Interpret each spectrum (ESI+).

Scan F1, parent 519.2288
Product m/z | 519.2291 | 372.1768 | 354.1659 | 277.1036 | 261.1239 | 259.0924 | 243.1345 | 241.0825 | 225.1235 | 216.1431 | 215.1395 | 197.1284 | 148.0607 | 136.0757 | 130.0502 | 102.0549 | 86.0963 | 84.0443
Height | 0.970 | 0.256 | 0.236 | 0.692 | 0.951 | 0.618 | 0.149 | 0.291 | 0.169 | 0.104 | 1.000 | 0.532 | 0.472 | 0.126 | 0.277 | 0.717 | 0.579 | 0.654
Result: Likely formula C21H34N4O11 ([M+H]+, ion C21H35N4O11+). It comes off at 62 s.
Candidates for C21H34N4O11 [M+H]+, with the chance of each: CC(C)CC(NC(=O)C(N)CCC(=O)O)C(=O)NC(CCC(=O)O)C(=O)NC(CCC(=O)O)C(=O)O (in silico), p=0.07 | CCC(C)C(NC(=O)C(N)CCC(=O)O)C(=O)NC(CCC(=O)O)C(=O)NC(CCC(=O)O)C(=O)O (in silico), p=0.05 | none of these, p=0.88
Peaks: 84.0443 = C4H6NO+ | 86.0963 = C5H12N+ | 102.0549 = C4H8NO2+ | 130.0502 = C5H8NO3+ | 136.0757 = C8H10NO+ | 148.0607 = C5H10NO4+ | 197.1284 = C10H17N2O2+ | 215.1395 = C10H19N2O3+ | 225.1235 = C11H17N2O3+ | 241.0825 = C10H13N2O5+ | 243.1345 = C11H19N2O4+ | 259.0924 = C10H15N2O6+ | 261.1239 = C14H17N2O3+ | 277.1036 = C10H17N2O7+ | 354.1659 = C16H24N3O6+ | 372.1768 = C16H26N3O7+ | 519.2291 = C21H35N4O11+ precursor

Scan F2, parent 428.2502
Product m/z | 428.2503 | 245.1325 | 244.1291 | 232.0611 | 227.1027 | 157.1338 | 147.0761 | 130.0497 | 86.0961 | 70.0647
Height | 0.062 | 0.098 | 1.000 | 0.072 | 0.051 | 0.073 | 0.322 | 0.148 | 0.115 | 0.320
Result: Likely formula C19H33N5O6 ([M+H]+, ion C19H34N5O6+). It comes off at 72 s.
Candidates for C19H33N5O6 [M+H]+, with the chance of each: CCC(C)C(NC(=O)C(C)N)C(=O)N1CCCC1C(=O)NC(CCC(N)=O)C(=O)O (in silico), p=0.10 | CC(C)CC(NC(=O)C(C)N)C(=O)N1CCCC1C(=O)NC(CCC(N)=O)C(=O)O (in silico), p=0.07 | none of these, p=0.83
Peaks: 70.0647 = C4H8N+ | 86.0961 = C5H12N+ | 130.0497 = C5H8NO3+ | 147.0761 = C5H11N2O3+ | 157.1338 = C8H17N2O+ | 227.1027 = C10H15N2O4+ | 244.1291 = C10H18N3O4+ | 428.2503 = C19H34N5O6+ precursor

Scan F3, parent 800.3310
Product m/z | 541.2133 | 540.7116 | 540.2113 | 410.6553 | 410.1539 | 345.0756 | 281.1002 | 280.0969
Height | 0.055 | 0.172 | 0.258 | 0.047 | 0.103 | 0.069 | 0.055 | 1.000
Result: Not annotated. It comes off at 112 s.

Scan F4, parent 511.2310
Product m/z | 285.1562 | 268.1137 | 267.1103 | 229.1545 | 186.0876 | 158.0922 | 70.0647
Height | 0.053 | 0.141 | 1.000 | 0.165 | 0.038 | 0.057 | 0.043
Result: Composition C28H32N4NaO4+; not identified further. It comes off at 231 s.
Peaks: 70.0647 = C4H8N+ | 158.0922 = C6H12N3O2+ | 229.1545 = C11H21N2O3+ | 267.1103 = C14H16N2NaO2+

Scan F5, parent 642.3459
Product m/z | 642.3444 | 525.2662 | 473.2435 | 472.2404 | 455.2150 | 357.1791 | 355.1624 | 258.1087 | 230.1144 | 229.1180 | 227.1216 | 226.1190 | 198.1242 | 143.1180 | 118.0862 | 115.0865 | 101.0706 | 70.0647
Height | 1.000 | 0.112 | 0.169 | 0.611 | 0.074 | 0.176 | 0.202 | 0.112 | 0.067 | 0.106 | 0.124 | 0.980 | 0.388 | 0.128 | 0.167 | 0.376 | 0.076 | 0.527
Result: Likely formula C28H47N7O10 ([M+H]+, ion C28H48N7O10+). It comes off at 238 s.
Peaks: 70.0647 = C4H8N+ | 101.0706 = C4H9N2O+ | 115.0865 = C5H11N2O+ | 118.0862 = C5H12NO2+ | 143.1180 = C7H15N2O+ | 198.1242 = C9H16N3O2+ | 226.1190 = C10H16N3O3+ | 229.1180 = C10H17N2O4+ | 230.1144 = C10H12N7+ | 355.1624 = C17H25NO7+• | 472.2404 = C20H34N5O8+ | 525.2662 = C23H37N6O8+ | 642.3444 = C28H48N7O10+ precursor

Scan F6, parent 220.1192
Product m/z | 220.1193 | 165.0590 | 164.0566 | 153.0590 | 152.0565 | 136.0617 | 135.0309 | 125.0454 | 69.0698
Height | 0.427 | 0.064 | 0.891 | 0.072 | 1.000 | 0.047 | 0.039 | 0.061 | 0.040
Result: Likely formula C10H13N5O ([M+H]+, ion C10H14N5O+). It comes off at 259 s.
Candidates for C10H13N5O [M+H]+, with the chance of each: 8-oxo-isopentenyladenine, CC(C)=CCNc1ncnc2[nH]c(=O)[nH]c12, p=0.42 | 6-(3-methylbut-2-enylimino)-3,5-dihydropurin-2-one, CC(C)=CCN=C1NC(=O)NC2=NC=NC21, p=0.18 | none of these, p=0.40
Peaks: 125.0454 = C4H5N4O+ (loss of C6H9N) | 136.0617 = C5H6N5+ (loss of C5H8O) | 152.0565 = C5H6N5O+ (loss of C5H8) | 164.0566 = C6H6N5O+ (loss of C4H8) | 220.1193 = C10H14N5O+ precursor

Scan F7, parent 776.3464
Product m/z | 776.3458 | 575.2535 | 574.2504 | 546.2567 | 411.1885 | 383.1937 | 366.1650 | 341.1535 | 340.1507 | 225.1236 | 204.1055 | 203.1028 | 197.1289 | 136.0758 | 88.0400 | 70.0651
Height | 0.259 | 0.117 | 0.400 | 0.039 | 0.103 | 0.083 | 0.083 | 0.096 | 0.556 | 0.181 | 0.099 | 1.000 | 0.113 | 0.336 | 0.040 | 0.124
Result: Likely formula C35H49N7O13 ([M+H]+, ion C35H50N7O13+). It comes off at 265 s.
Candidates for C35H49N7O13 [M+H]+, with the chance of each: CC(C)CC(NC(=O)C1CCC(=O)N1)C(=O)NC(CC(=O)O)C(=O)NC(C)C(=O)NC(Cc1ccc(O)cc1)C(=O)N1CCCC1C(=O)NC(CO)C(=O)O (in silico), p=0.15 | none of these, p=0.85
Peaks: 70.0651 = C4H8N+ | 88.0400 = C3H6NO2+ | 136.0758 = C8H10NO+ | 197.1289 = C10H17N2O2+ | 225.1236 = C11H17N2O3+ | 366.1650 = C17H24N3O6+ | 776.3458 = C35H50N7O13+ precursor

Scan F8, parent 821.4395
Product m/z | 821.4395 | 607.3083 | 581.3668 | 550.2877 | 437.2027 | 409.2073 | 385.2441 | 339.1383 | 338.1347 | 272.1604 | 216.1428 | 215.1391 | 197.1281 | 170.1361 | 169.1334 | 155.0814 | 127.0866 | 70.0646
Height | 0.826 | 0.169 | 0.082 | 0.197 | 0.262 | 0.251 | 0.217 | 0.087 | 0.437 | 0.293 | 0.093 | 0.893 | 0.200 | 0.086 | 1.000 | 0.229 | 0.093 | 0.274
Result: Likely formula C38H60N8O12 ([M+H]+, ion C38H61N8O12+). It comes off at 319 s.
Candidates for C38H60N8O12 [M+H]+, with the chance of each: CC(C)CC(NC(=O)C(NC(=O)C1CCCN1C(=O)C(CCC(=O)O)NC(=O)C1CCC(=O)N1)C(C)C)C(=O)NCC(=O)N1CCCC1C(=O)NC(C(=O)O)C(C)C (in silico), p=0.20 | none of these, p=0.80
Peaks: 70.0646 = C4H8N+ | 127.0866 = C6H11N2O+ | 155.0814 = C7H11N2O2+ | 169.1334 = C9H17N2O+ | 197.1281 = C10H17N2O2+ | 215.1391 = C10H19N2O3+ | 272.1604 = C12H22N3O4+ | 821.4395 = C38H61N8O12+ precursor

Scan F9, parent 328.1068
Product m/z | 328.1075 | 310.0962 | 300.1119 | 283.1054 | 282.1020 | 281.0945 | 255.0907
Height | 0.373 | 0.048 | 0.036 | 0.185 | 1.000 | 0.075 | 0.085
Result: Likely formula C20H13N3O2 ([M+H]+, ion C20H14N3O2+). It comes off at 360 s.
Candidates for C20H13N3O2 [M+H]+, with the chance of each: 1-(1H-indol-3-yl)-9H-pyrido[3,4-b]indole-3-carboxylic acid, O=C(O)c1cc2c([nH]c3ccccc32)c(-c2c[nH]c3ccccc23)n1, p=0.32 | Bisindolylmaleimide, O=C1N=C(O)C(c2c[nH]c3ccccc23)=C1c1c[nH]c2ccccc12, p=0.07 | 5,8-diphenylpyrido[3,4-d]pyridazine-7-carboxylic acid, O=C(O)c1nc(-c2ccccc2)c2cnncc2c1-c1ccccc1, p=0.05 | O=C1NC(O)c2c1c1c3ccccc3[nH]c1c1[nH]c3ccccc3c21, p=0.03 | none of these, p=0.53
Peaks: 255.0907 = C18H11N2+ (loss of C2H3NO2) | 282.1020 = C19H12N3+ (loss of CH2O2) | 310.0962 = C20H12N3O+ (loss of H2O) | 328.1075 = C20H14N3O2+ precursor

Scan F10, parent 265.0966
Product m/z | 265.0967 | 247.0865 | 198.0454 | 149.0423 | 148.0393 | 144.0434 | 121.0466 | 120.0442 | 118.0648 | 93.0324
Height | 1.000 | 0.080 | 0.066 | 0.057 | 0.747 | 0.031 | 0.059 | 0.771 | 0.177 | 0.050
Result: Likely formula C16H12N2O2 ([M+H]+, ion C16H13N2O2+). It comes off at 437 s.
Candidates for C16H12N2O2 [M+H]+, with the chance of each: O=C1Nc2ccccc2C(=O)N2c3ccccc3CC12, p=0.45 | 2-hydroxy-2-(1H-indol-3-yl)-1H-indol-3-one, O=C1c2ccccc2NC1(O)c1c[nH]c2ccccc12, p=0.04 | none of these, p=0.51
Peaks: 93.0324 = C6H5O+ | 118.0648 = C8H8N+ | 120.0442 = C7H6NO+ | 144.0434 = C9H6NO+ | 148.0393 = C8H6NO2+ | 247.0865 = C16H11N2O+ (loss of H2O) | 265.0967 = C16H13N2O2+ precursor

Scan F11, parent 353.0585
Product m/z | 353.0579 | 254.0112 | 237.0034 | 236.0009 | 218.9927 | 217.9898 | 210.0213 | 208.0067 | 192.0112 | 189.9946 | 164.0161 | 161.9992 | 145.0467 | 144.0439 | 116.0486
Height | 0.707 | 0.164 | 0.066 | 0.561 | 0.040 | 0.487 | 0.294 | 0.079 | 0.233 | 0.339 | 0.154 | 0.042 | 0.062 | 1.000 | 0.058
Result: Likely formula C18H12N2O4S ([M+H]+, ion C18H13N2O4S+). Likely class: Indoles and derivatives. It comes off at 458 s.
Peaks: 116.0486 = C8H6N+ | 144.0439 = C9H6NO+ | 164.0161 = C8H6NOS+ | 192.0112 = C9H6NO2S+ | 208.0067 = C9H6NO3S+ | 210.0213 = C9H8NO3S+ | 236.0009 = C10H6NO4S+ | 353.0579 = C18H13N2O4S+ precursor

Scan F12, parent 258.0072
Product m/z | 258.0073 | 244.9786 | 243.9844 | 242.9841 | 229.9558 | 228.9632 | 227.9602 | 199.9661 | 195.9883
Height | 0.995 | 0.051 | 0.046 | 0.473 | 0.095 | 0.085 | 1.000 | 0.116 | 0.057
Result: Likely formula C10H11NOS3 ([M+H]+, ion C10H12NOS3+). Likely class: Benzothiazoles. It comes off at 458 s.
Candidates for C10H11NOS3 [M+H]+, with the chance of each: CSc1cc(O)c(SC)c2sc(C)nc12 (in silico), p=0.09 | COc1cc(SC)c2nc(SC)sc2c1 (in silico), p=0.09 | none of these, p=0.82
Peaks: 195.9883 = C8H6NOS2+ (loss of C2H6S) | 199.9661 = C7H6NS3+ (loss of C3H6O) | 227.9602 = C8H6NOS3+ (loss of C2H6) | 242.9841 = C9H9NOS3+• | 258.0073 = C10H12NOS3+ precursor

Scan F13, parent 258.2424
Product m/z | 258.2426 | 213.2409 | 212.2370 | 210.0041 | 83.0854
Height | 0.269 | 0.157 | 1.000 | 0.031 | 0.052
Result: Likely formula C15H31NO2 ([M+H]+, ion C15H32NO2+). It comes off at 566 s.
Candidates for C15H31NO2 [M+H]+, with the chance of each: 2-aminopentadecanoic acid, CCCCCCCCCCCCCC(N)C(=O)O, p=0.14 | none of these, p=0.86
Peaks: 83.0854 = C6H11+ | 212.2370 = C14H30N+ (loss of CH2O2) | 258.2426 = C15H32NO2+ precursor

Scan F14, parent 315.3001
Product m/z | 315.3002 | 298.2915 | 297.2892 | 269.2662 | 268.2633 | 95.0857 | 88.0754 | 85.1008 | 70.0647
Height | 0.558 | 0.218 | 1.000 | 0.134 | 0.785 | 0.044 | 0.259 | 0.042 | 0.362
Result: Likely formula C18H38N2O2 ([M+H]+, ion C18H39N2O2+). It comes off at 572 s.
Peaks: 70.0647 = C4H8N+ | 85.1008 = C6H13+ | 88.0754 = C4H10NO+ | 95.0857 = C7H11+ | 268.2633 = C17H34NO+ (loss of CH5NO) | 297.2892 = C18H37N2O+ (loss of H2O) | 315.3002 = C18H39N2O2+ precursor

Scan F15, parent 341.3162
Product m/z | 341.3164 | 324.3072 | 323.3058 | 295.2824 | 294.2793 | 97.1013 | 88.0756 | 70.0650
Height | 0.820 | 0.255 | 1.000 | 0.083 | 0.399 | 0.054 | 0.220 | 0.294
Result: Likely formula C20H40N2O2 ([M+H]+, ion C20H41N2O2+). It comes off at 589 s.
Peaks: 70.0650 = C4H8N+ | 88.0756 = C4H10NO+ | 97.1013 = C7H13+ | 294.2793 = C19H36NO+ (loss of CH5NO) | 323.3058 = C20H39N2O+ (loss of H2O) | 341.3164 = C20H41N2O2+ precursor

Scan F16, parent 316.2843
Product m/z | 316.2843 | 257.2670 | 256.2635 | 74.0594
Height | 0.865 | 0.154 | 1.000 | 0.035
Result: Likely formula C18H37NO3 ([M+H]+, ion C18H38NO3+). It comes off at 589 s.
Peaks: 256.2635 = C16H34NO+ (loss of C2H4O2) | 316.2843 = C18H38NO3+ precursor

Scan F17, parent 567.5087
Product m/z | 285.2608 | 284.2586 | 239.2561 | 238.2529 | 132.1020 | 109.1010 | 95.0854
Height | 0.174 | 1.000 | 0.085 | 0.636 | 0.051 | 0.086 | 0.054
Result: Tentative composition C34H67N2O4+. It comes off at 594 s.
Peaks: 95.0854 = C7H11+ | 109.1010 = C8H13+ | 132.1020 = C6H14NO2+ | 238.2529 = C16H32N+ | 284.2586 = C17H34NO2+

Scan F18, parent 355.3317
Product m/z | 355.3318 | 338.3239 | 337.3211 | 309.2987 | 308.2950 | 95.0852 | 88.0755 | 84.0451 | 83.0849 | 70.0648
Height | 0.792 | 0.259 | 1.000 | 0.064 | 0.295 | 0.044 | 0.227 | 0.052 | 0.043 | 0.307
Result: Likely formula C21H42N2O2 ([M+H]+, ion C21H43N2O2+). It comes off at 642 s.
Peaks: 70.0648 = C4H8N+ | 83.0849 = C6H11+ | 84.0451 = C4H6NO+ | 88.0755 = C4H10NO+ | 95.0852 = C7H11+ | 308.2950 = C20H38NO+ (loss of CH5NO) | 337.3211 = C21H41N2O+ (loss of H2O) | 355.3318 = C21H43N2O2+ precursor

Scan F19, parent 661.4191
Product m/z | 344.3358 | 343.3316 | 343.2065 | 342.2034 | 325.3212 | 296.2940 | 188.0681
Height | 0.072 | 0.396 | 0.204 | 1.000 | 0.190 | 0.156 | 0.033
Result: Composition C38H58N2NaO6+; not identified further. It comes off at 653 s.
Peaks: 296.2940 = C19H38NO+ | 325.3212 = C20H41N2O+ | 342.2034 = C19H29NNaO3+ | 343.3316 = C20H43N2O2+

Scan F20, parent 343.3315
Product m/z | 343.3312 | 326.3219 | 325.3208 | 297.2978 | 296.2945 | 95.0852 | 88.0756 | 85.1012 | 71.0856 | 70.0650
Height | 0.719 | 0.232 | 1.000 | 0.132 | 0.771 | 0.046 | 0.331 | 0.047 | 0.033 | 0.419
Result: Composition C20H43N2O2+; not identified further. Possibly an in-source product of F19. It comes off at 654 s.
Peaks: 70.0650 = C4H8N+ | 85.1012 = C6H13+ | 88.0756 = C4H10NO+ | 95.0852 = C7H11+ | 296.2945 = C19H38NO+ (loss of CH5NO) | 325.3208 = C20H41N2O+ (loss of H2O) | 343.3312 = C20H43N2O2+ precursor

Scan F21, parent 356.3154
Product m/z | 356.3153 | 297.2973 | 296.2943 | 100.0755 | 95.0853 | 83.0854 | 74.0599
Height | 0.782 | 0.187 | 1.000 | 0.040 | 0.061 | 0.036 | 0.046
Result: Likely formula C21H41NO3 ([M+H]+, ion C21H42NO3+). It comes off at 670 s.
Peaks: 74.0599 = C3H8NO+ | 95.0853 = C7H11+ | 296.2943 = C19H38NO+ (loss of C2H4O2) | 356.3153 = C21H42NO3+ precursor

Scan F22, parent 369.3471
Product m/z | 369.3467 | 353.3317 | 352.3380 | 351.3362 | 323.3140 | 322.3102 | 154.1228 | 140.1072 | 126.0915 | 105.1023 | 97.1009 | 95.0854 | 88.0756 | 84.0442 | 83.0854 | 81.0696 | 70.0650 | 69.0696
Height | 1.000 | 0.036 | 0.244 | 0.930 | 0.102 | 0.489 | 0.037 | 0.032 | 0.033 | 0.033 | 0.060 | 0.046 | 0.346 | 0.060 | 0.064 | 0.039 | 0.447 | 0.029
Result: Likely formula C22H44N2O2 ([M+H]+, ion C22H45N2O2+). It comes off at 671 s.
Peaks: 70.0650 = C4H8N+ | 81.0696 = C6H9+ | 83.0854 = C6H11+ | 84.0442 = C4H6NO+ | 88.0756 = C4H10NO+ | 95.0854 = C7H11+ | 97.1009 = C7H13+ | 322.3102 = C21H40NO+ (loss of CH5NO) | 351.3362 = C22H43N2O+ (loss of H2O) | 369.3467 = C22H45N2O2+ precursor

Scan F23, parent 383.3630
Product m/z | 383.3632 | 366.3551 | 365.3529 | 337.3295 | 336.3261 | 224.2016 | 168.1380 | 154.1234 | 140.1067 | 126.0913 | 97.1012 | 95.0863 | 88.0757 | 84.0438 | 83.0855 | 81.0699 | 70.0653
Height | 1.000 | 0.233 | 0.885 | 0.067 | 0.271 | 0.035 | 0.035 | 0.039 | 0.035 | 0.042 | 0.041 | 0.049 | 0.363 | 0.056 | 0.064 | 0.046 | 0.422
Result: Likely formula C23H46N2O2 ([M+H]+, ion C23H47N2O2+). It comes off at 721 s.
Peaks: 70.0653 = C4H8N+ | 81.0699 = C6H9+ | 83.0855 = C6H11+ | 84.0438 = C4H6NO+ | 88.0757 = C4H10NO+ | 95.0863 = C7H11+ | 97.1012 = C7H13+ | 126.0913 = C7H12NO+ | 154.1234 = C9H16NO+ | 336.3261 = C22H42NO+ (loss of CH5NO) | 365.3529 = C23H45N2O+ (loss of H2O) | 383.3632 = C23H47N2O2+ precursor

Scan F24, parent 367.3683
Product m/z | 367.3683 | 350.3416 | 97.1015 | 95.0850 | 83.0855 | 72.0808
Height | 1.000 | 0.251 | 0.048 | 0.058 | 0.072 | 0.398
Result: Lipid FA 19:1 amide of putrescine (C23H46N2O, [M+H]+); chains and positions are not fixed. It comes off at 753 s.
Peaks: 72.0808 = C4H10N+ | 83.0855 = C6H11+ | 95.0850 = C7H11+ | 97.1015 = C7H13+ | 350.3416 = C23H44NO+ (loss of NH3) | 367.3683 = C23H47N2O+ precursor

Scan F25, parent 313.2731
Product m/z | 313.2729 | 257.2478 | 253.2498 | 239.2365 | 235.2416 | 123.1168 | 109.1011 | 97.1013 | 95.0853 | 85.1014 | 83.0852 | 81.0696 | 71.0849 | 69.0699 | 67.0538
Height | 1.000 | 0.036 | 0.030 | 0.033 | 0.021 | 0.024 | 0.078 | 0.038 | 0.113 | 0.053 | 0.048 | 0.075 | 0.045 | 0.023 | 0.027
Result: Composition C19H37O3+; not identified further. It comes off at 856 s.
Peaks: 67.0538 = C5H7+ | 69.0699 = C5H9+ | 71.0849 = C5H11+ | 81.0696 = C6H9+ | 83.0852 = C6H11+ | 85.1014 = C6H13+ | 95.0853 = C7H11+ | 97.1013 = C7H13+ | 109.1011 = C8H13+ | 123.1168 = C9H15+ | 235.2416 = C17H31+ (loss of C2H6O3) | 239.2365 = C16H31O+ (loss of C3H6O2) | 257.2478 = C16H33O2+ (loss of C3H4O) | 313.2729 = C19H37O3+ precursor

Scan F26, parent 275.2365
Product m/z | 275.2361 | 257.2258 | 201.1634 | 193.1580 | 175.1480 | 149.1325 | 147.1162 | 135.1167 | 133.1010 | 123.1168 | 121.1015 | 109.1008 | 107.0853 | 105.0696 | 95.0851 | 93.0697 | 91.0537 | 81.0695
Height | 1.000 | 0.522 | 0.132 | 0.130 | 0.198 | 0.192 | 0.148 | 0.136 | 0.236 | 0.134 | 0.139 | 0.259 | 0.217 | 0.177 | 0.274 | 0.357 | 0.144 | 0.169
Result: Composition C19H31O+; not identified further. It comes off at 856 s.
Peaks: 81.0695 = C6H9+ | 91.0537 = C7H7+ | 93.0697 = C7H9+ | 95.0851 = C7H11+ | 105.0696 = C8H9+ | 107.0853 = C8H11+ | 109.1008 = C8H13+ | 121.1015 = C9H13+ | 123.1168 = C9H15+ | 133.1010 = C10H13+ | 135.1167 = C10H15+ | 147.1162 = C11H15+ | 149.1325 = C11H17+ | 175.1480 = C13H19+ | 193.1580 = C13H21O+ (loss of C6H10) | 201.1634 = C15H21+ (loss of C4H10O) | 257.2258 = C19H29+ (loss of H2O) | 275.2361 = C19H31O+ precursor

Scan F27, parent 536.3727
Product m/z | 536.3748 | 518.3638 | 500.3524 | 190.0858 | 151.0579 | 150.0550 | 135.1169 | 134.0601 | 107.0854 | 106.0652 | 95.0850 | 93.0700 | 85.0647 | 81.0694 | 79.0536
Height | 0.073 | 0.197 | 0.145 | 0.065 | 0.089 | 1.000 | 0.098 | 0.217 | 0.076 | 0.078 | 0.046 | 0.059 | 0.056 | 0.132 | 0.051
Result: Formula only (level 4): ion C34H50NO4+; adduct uncertain. It comes off at 881 s.
Peaks: 79.0536 = C6H7+ | 81.0694 = C6H9+ | 85.0647 = C5H9O+ | 93.0700 = C7H9+ | 95.0850 = C7H11+ | 106.0652 = C7H8N+ | 107.0854 = C8H11+ | 134.0601 = C8H8NO+ | 135.1169 = C10H15+ | 150.0550 = C8H8NO2+ | 190.0858 = C11H12NO2+ | 500.3524 = C34H46NO2+ (loss of 2 H2O) | 518.3638 = C34H48NO3+ (loss of H2O) | 536.3748 = C34H50NO4+ precursor

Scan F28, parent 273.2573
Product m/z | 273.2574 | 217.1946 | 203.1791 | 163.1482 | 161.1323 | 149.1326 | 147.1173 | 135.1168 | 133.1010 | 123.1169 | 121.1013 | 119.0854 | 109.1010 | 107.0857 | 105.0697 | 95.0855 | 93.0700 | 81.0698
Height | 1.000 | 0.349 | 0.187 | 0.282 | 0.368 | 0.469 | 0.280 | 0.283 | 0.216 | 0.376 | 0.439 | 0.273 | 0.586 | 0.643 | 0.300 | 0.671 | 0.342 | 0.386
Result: Composition C20H33+; not identified further. It comes off at 887 s.
Peaks: 81.0698 = C6H9+ | 93.0700 = C7H9+ | 95.0855 = C7H11+ | 105.0697 = C8H9+ | 107.0857 = C8H11+ | 109.1010 = C8H13+ | 119.0854 = C9H11+ | 121.1013 = C9H13+ | 123.1169 = C9H15+ | 133.1010 = C10H13+ | 135.1168 = C10H15+ | 147.1173 = C11H15+ | 149.1326 = C11H17+ | 161.1323 = C12H17+ | 163.1482 = C12H19+ | 203.1791 = C15H23+ (loss of C5H10) | 217.1946 = C16H25+ (loss of C4H8) | 273.2574 = C20H33+ precursor

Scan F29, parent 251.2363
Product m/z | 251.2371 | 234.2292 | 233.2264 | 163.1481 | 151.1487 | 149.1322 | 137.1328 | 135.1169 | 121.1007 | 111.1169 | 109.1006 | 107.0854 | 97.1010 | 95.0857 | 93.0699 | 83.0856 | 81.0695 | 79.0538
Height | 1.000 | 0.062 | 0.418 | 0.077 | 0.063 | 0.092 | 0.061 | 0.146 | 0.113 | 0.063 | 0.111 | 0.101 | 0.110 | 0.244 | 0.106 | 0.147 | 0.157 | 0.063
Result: Composition C17H31O+; not identified further. It comes off at 906 s.
Peaks: 79.0538 = C6H7+ | 81.0695 = C6H9+ | 83.0856 = C6H11+ | 93.0699 = C7H9+ | 95.0857 = C7H11+ | 97.1010 = C7H13+ | 107.0854 = C8H11+ | 109.1006 = C8H13+ | 111.1169 = C8H15+ | 121.1007 = C9H13+ | 135.1169 = C10H15+ | 137.1328 = C10H17+ | 149.1322 = C11H17+ | 151.1487 = C11H19+ | 163.1481 = C12H19+ (loss of C5H12O) | 233.2264 = C17H29+ (loss of H2O) | 251.2371 = C17H31O+ precursor

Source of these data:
Sample origin: Burkholderia
Mass spectrometer: impact
Preparation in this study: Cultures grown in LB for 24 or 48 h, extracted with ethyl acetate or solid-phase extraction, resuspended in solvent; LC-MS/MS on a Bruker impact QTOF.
This injection: strain: Burkholderia cenocepacia J2315; medium: LB; extract: ethyl acetate; time: 48 h
Project: Burkholderia trimethoprim LB
MassIVE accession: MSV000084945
